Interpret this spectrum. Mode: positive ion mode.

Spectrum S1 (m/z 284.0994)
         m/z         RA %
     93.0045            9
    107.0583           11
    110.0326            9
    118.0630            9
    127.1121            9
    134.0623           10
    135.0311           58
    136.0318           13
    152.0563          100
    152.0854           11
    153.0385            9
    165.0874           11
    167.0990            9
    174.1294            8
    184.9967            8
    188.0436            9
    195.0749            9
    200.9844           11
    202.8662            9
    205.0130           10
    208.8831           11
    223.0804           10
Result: Likely formula C10H13N5O5 ([M+H]+, ion C10H14N5O5+). Likely class: Purine nucleosides. Observed at 46 s.
Structure candidates for C10H13N5O5 [M+H]+, most likely first: Guanosine, Nc1nc2c(ncn2C2OC(CO)C(O)C2O)c(=O)[nH]1 (13%); Crotonoside, Nc1nc(O)nc2c1ncn2C1OC(CO)C(O)C1O (6%); none of these (81%)

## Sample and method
Source given for the study: Homo sapiens
Acquired on: maXis
Study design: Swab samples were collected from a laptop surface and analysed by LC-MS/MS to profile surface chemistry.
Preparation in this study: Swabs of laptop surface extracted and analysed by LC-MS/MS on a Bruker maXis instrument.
Material: laptop surface swab
Reinjection: yes
Setting: laptop surface
Dataset: laptop v3
Tags: Laptop
MassIVE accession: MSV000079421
